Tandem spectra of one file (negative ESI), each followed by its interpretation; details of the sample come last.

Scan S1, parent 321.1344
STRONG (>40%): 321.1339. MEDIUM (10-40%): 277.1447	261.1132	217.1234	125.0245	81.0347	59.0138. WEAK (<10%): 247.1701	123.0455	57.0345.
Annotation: The ion is C17H21O6-. Likely class: Organooxygen compounds. (p = 1.00). CE 27.5.

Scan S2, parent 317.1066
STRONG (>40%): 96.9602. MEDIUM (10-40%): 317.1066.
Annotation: C14H21O6S-; most likely C14H22O6S as [M-H]-. No structure assigned. (p = 0.94). CE 27.5.

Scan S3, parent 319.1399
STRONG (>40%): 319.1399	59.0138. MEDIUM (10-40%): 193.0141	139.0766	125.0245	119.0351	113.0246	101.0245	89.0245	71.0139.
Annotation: C14H23O8-; most likely C14H24O8 as [M-H]-. No structure assigned. (p = 0.95). CE 27.5.

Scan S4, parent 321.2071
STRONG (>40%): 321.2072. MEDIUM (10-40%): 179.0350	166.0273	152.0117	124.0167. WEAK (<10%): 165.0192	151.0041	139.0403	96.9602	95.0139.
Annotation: C19H29O4-; most likely C19H30O4 as [M-H]-. No structure assigned. (p = 0.99). CE 27.5.
Candidates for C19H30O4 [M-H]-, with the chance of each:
- CCCCCCCCCCCC(=O)c1c(O)cc(O)cc1OC (in silico) (13%)
- CCCCCCCCCCCC(=O)c1c(O)cc(OC)cc1O (in silico) (5%)
- 1-(2,5-dihydroxy-4-methoxyphenyl)dodecan-1-one, CCCCCCCCCCCC(=O)c1cc(O)c(OC)cc1O (5%)
- not listed (77%)

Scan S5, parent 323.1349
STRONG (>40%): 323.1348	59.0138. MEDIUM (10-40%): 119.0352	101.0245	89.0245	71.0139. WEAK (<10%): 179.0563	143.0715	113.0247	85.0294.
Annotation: The ion is C13H23O9-. (p = 1.00). CE 27.5.

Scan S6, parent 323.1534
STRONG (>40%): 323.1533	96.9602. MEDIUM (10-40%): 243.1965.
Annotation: The ion is C14H27O6S-. (p = 0.95). CE 27.5.

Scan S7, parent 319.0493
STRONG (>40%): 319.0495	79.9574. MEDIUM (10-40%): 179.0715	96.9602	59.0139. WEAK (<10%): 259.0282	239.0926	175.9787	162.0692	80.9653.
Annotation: The ion is C12H15O8S-. (p = 1.00). CE 27.5.

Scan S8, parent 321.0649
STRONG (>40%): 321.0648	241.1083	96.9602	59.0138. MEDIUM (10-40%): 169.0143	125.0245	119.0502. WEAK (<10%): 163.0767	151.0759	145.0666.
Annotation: C12H17O8S-; most likely C12H18O8S as [M-H]-. No structure assigned. (p = 0.97). CE 27.5.

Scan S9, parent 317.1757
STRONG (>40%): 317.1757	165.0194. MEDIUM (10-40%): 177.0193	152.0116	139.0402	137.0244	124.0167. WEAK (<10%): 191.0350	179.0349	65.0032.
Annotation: C19H25O4-; most likely C19H26O4 as [M-H]-. No structure assigned. (p = 0.96). CE 27.5.

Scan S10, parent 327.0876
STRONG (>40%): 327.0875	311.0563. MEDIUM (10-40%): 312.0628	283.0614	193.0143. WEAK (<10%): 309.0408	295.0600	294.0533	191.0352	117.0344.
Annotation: C18H15O6-; most likely C18H16O6 as [M-H]-. No structure assigned. (p = 1.00). CE 27.5.

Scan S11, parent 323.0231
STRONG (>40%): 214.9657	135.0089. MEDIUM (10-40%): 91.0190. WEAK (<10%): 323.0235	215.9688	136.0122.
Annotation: C14H11O7S-; most likely C14H12O7S as [M-H]-. No structure assigned. (p = 0.99). CE 27.5.
Candidates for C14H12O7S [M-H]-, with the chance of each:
- O=C(OCc1ccccc1)c1ccc(OS(=O)(=O)O)cc1O (in silico) (18%)
- O=C(OCc1ccccc1)c1c(O)cccc1OS(=O)(=O)O (in silico) (6%)
- not listed (76%)

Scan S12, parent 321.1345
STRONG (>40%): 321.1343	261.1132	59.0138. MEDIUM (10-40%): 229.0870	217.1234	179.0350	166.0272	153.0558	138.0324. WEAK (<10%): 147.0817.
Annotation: The ion is C17H21O6-. (p = 1.00). CE 27.5.

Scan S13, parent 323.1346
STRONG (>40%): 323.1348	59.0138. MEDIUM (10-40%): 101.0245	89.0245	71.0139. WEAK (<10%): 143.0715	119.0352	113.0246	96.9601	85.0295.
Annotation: The ion is C13H23O9-. (p = 1.00). CE 27.5.

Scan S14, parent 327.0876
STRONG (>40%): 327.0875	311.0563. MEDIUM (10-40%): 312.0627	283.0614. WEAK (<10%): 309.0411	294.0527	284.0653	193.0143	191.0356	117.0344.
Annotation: C18H15O6-; most likely C18H16O6 as [M-H]-. No structure assigned. (p = 1.00). CE 27.5.

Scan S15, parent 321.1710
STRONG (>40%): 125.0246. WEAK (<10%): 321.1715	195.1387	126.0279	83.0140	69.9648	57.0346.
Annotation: C18H25O5-; most likely C18H26O5 as [M-H]-. No structure assigned. (p = 0.99). CE 27.5.
Candidates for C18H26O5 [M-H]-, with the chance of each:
- CCCCCCCCCC1(O)CC(=O)c2c(O)cc(O)cc2O1 (in silico) (10%)
- CCCCCCCCCC(O)=CC(=O)c1c(O)cc(O)cc1O (in silico) (5%)
- not listed (85%)

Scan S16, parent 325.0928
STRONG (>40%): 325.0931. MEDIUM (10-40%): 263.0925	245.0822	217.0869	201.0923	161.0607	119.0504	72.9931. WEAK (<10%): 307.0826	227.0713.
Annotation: The ion is C15H17O8-. (p = 1.00). CE 27.5.

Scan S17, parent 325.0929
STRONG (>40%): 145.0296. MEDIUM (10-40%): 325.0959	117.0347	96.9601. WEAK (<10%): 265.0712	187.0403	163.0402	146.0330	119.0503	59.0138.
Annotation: The ion is C15H17O8-. Likely class: Cinnamic acids and derivatives. (p = 1.00). CE 27.5.

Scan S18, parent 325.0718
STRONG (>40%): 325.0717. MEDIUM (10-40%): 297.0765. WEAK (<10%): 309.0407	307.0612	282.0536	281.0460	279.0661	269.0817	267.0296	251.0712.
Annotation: The ion is C18H13O6-. (p = 1.00). CE 27.5.

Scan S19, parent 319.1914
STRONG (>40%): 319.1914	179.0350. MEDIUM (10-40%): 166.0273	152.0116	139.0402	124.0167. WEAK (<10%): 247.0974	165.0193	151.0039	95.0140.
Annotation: C19H27O4-; most likely C19H28O4 as [M-H]-. No structure assigned. (p = 0.99). CE 27.5.

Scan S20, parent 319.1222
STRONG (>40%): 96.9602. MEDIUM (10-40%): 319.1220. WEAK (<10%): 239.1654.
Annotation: C14H23O6S-; most likely C14H24O6S as [M-H]-. No structure assigned. (p = 0.92). CE 27.5.

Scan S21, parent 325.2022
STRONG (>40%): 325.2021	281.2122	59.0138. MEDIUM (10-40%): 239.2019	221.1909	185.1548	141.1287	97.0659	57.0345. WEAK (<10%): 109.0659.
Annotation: C18H29O5-; most likely C18H30O5 as [M-H]-. No structure assigned. (p = 0.98). CE 27.5.

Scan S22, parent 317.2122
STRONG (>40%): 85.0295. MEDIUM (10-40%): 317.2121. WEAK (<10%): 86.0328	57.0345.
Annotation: C20H29O3-; most likely C20H30O3 as [M-H]-. No structure assigned. (p = 0.90). CE 27.5.

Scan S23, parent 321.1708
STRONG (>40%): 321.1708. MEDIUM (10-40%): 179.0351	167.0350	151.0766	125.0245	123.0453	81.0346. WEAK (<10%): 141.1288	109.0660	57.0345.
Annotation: The ion is C18H25O5-. Likely class: Organooxygen compounds. (p = 1.00). CE 27.5.

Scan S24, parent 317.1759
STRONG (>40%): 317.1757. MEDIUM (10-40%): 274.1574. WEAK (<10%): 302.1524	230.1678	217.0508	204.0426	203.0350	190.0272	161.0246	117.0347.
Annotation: C19H25O4-; most likely C19H26O4 as [M-H]-. No structure assigned. Likely class: Benzopyrans. (p = 1.00). CE 27.5.
Candidates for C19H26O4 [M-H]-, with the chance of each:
- CCCCCCCCCc1cc(=O)c2c(O)cc(OC)cc2o1 (in silico) (19%)
- CCCCCCCCCc1cc(=O)c2c(OC)cc(O)cc2o1 (in silico) (4%)
- not listed (77%)

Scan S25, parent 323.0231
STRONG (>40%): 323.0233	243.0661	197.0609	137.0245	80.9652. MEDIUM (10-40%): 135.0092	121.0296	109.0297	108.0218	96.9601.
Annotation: C14H11O7S-; most likely C14H12O7S as [M-H]-. No structure assigned. (p = 0.99). CE 27.5.
Candidates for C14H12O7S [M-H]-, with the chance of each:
- O=C(c1cc(O)ccc1O)C(OS(=O)(=O)O)c1ccccc1 (in silico) (19%)
- O=C(c1ccccc1)C(O)c1cc(O)ccc1OS(=O)(=O)O (in silico) (4%)
- not listed (77%)

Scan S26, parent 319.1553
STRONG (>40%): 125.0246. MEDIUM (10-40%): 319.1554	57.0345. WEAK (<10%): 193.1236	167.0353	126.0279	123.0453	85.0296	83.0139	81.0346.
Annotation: C18H23O5-; most likely C18H24O5 as [M-H]-. No structure assigned. (p = 0.97). CE 27.5.

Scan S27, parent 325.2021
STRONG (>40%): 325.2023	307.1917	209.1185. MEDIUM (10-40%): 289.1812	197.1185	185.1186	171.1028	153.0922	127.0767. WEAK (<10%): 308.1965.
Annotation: C18H29O5-; most likely C18H30O5 as [M-H]-. No structure assigned. (p = 0.99). CE 27.5.

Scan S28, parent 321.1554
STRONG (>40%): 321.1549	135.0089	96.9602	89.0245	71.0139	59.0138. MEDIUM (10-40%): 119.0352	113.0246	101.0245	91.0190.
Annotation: C14H25O8-; most likely C14H26O8 as [M-H]-. No structure assigned. (p = 0.94). CE 27.5.

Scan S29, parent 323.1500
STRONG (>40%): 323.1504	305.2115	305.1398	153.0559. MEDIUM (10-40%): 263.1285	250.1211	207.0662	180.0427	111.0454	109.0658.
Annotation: The ion is C17H23O6-. (p = 0.99). CE 27.5.

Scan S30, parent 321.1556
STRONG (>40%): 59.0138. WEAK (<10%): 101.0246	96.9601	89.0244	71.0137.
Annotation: C14H25O8-; most likely C14H26O8 as [M-H]-. No structure assigned. (p = 0.72). CE 27.5.

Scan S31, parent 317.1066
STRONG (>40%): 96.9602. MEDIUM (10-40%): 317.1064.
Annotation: C14H21O6S-; most likely C14H22O6S as [M-H]-. No structure assigned. (p = 0.94). CE 27.5.

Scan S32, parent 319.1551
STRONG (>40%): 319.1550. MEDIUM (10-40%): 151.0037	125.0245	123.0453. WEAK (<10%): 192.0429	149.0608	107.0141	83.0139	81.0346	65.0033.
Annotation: C18H23O5-; most likely C18H24O5 as [M-H]-. No structure assigned. (p = 0.99). CE 27.5.
Candidates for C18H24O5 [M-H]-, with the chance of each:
- CCCC(O)CC=CCC=CCC(=O)c1c(O)cc(O)cc1O (in silico) (17%)
- not listed (83%)

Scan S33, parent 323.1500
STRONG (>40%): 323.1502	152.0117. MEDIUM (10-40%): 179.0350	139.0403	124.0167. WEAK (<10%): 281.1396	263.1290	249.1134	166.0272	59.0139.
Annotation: The ion is C17H23O6-. (p = 1.00). CE 27.5.

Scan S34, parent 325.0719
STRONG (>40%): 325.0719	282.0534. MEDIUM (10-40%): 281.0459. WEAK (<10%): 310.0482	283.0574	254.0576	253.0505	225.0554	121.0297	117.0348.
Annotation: The ion is C18H13O6-. Likely class: Flavonoids. (p = 1.00). CE 27.5.

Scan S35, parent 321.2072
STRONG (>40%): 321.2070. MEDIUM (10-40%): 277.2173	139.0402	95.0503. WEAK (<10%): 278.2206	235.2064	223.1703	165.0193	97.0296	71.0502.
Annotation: C19H29O4-; most likely C19H30O4 as [M-H]-. No structure assigned. (p = 0.99). CE 27.5.
Candidates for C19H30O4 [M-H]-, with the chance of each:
- CCCCCCCCCCCC(=O)c1c(O)cc(O)c(C)c1O (in silico) (21%)
- not listed (79%)

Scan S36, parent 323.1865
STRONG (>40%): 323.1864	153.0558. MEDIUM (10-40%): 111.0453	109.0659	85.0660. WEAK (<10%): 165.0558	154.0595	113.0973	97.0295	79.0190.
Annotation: C18H27O5-; most likely C18H28O5 as [M-H]-. No structure assigned. (p = 0.99). CE 27.5.

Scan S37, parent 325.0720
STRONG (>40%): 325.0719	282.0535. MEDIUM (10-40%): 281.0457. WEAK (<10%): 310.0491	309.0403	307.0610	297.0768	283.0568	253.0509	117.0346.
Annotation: Level 3: related to the [M-H]- ion of 8-desmethyl-sideroxylin, COc1cc2oc(-c3ccc(O)cc3)cc(=O)c2c(O)c1C, with +CO (+27.9949 Da). (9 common, 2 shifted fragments) So [M-H]- of C18H14O6. The scaffold is a hypothesis. CE 27.5.

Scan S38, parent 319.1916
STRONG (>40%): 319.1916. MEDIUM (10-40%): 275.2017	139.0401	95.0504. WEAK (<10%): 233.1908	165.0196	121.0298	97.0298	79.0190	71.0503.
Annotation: C19H27O4-; most likely C19H28O4 as [M-H]-. No structure assigned. Likely class: Organooxygen compounds. (p = 1.00). CE 27.5.

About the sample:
Study organism: Syzygium hancei
Mass spectrometer: Q Exactive
Dataset: Reference metabolome of Syzygium hancei, several tissues, redundant spectra removed
